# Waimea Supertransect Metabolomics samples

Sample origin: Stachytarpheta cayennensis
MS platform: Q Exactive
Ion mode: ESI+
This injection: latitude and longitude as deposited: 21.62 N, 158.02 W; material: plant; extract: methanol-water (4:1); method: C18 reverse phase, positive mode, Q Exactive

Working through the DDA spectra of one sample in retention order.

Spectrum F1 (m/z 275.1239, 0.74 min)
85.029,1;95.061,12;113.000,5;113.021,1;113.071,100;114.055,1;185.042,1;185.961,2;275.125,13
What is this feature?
Ion C11H19N2O6+, likely [M+H]+ of C11H18N2O6; structure open. Class: Organooxygen compounds. Estimated probability 0.96.
Peak formulas, by exact mass: 95.061: C5H7N2+ | 113.071: C5H9N2O+ | 275.125: C11H19N2O6+ (precursor)
Structure candidates for C11H18N2O6 [M+H]+, most likely first: OCC1OC(OCCc2cnc[nH]2)C(O)C(O)C1O (in silico): 20% | something else: 80%

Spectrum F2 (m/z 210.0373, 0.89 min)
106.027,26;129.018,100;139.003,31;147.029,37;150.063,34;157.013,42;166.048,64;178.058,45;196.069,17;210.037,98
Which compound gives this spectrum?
The ion is C7H9NNaO5+. Class: Carboxylic acids and derivatives. This ion alone may not settle the call. Estimated probability 0.97.
Peak formulas, by exact mass: 106.027: C4H5NNaO+ | 129.018: C5H5O4+ loss of C2H4NNaO | 147.029: C5H7O5+ loss of C2H2NNa | 157.013: C6H5O5+ loss of CH4NNa | 166.048: C6H9NNaO3+ loss of CO2 | 210.037: C7H9NNaO5+ (precursor)

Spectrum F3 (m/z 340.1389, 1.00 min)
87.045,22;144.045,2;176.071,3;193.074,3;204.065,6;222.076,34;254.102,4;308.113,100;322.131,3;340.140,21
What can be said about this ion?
The ion is C16H22NO7+. Estimated probability 0.92.
Peak formulas, by exact mass: 87.045: C4H7O2+ | 222.076: C11H12NO4+ | 254.102: C12H16NO5+ loss of C4H6O2 | 308.113: C15H18NO6+ loss of CH4O | 340.140: C16H22NO7+ (precursor)

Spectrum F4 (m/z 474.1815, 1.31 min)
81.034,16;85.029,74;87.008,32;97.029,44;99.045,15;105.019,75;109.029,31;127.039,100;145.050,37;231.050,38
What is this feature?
Ion C17H32NO14+, likely [M+NH4]+ of C17H28O14; structure open. Class: Organooxygen compounds. Estimated probability 0.98.
Peak formulas, by exact mass: 81.034: C5H5O+ | 85.029: C4H5O2+ | 87.008: C3H3O3+ | 97.029: C5H5O2+ | 99.045: C5H7O2+ | 105.019: C3H5O4+ | 109.029: C6H5O2+ | 127.039: C6H7O3+ | 145.050: C6H9O4+ | 231.050: C9H11O7+

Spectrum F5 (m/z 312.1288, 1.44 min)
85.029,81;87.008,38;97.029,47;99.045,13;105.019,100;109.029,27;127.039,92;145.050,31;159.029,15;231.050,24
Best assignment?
Ion C11H22NO9+, likely [M+NH4]+ of C11H18O9; structure open. Class: Organooxygen compounds. Estimated probability 0.99.
Peak formulas, by exact mass: 85.029: C4H5O2+ | 87.008: C3H3O3+ | 97.029: C5H5O2+ | 99.045: C5H7O2+ | 105.019: C3H5O4+ | 109.029: C6H5O2+ | 127.039: C6H7O3+ | 145.050: C6H9O4+ | 159.029: C6H7O5+ | 231.050: C9H11O7+ loss of C2H11NO2
Structure candidates for C11H18O9 [M+NH4]+, most likely first: CCOC1OC(COC(=O)CC(=O)O)C(O)C(O)C1O (in silico): 19% | something else: 81%

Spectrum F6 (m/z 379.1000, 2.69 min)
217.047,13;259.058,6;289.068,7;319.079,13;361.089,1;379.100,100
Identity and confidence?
Ion C16H20NaO9+, likely [M+Na]+ of C16H20O9; structure open. Estimated probability 0.96.
Peak formulas, by exact mass: 217.047: C10H10NaO4+ | 259.058: C12H12NaO5+ | 289.068: C13H14NaO6+ loss of C3H6O3 | 319.079: C14H16NaO7+ loss of C2H4O2 | 361.089: C16H18NaO8+ loss of H2O | 379.100: C16H20NaO9+ (precursor)
Structure candidates for C16H20O9 [M+Na]+, most likely first: Gentiopicroside, C=CC1C2=CCOC(=O)C2=COC1OC1OC(CO)C(O)C(O)C1O: 13% | CCC(=O)c1ccc(O)c(C(=O)OCC2OC(O)C(O)C(O)C2O)c1: 3% | HY-N2723, COc1cc(C=CC(=O)OCC2OC(O)C(O)C(O)C2O)ccc1O: 3% | something else: 81%

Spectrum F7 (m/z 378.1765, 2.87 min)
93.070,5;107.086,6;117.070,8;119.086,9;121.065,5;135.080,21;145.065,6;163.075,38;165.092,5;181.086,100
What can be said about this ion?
Level 3: related to the [M+NH4]+ ion of a known compound, CC1=C(COC2OC(CO)C(O)C(O)C2O)C(C(CO)C(=O)O)CC1, with -H2 (-2.0157 Da). Formula C16H24O9, [M+NH4]+. The link is tentative.
Peak formulas, by exact mass: 93.070: C7H9+ | 107.086: C8H11+ | 117.070: C9H9+ | 119.086: C9H11+ | 121.065: C8H9O+ | 135.080: C9H11O+ | 145.065: C10H9O+ | 163.075: C10H11O2+ | 165.092: C10H13O2+ | 181.086: C10H13O3+

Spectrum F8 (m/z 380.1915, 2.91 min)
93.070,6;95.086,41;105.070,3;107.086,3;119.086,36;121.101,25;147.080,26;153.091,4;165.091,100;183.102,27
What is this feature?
C16H26O9, [M+NH4]+, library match (level 2). SMILES CC1=C(COC2OC(CO)C(O)C(O)C2O)C(C(CO)C(=O)O)CC1 No standard was run, so an isomer is possible. (Lipids and lipid-like molecules / Prenol lipids).
Peak formulas, by exact mass: 93.070: C7H9+ | 95.086: C7H11+ | 105.070: C8H9+ | 107.086: C8H11+ | 119.086: C9H11+ | 121.101: C9H13+ | 147.080: C10H11O+ | 153.091: C9H13O2+ | 165.091: C10H13O2+ | 183.102: C10H15O3+
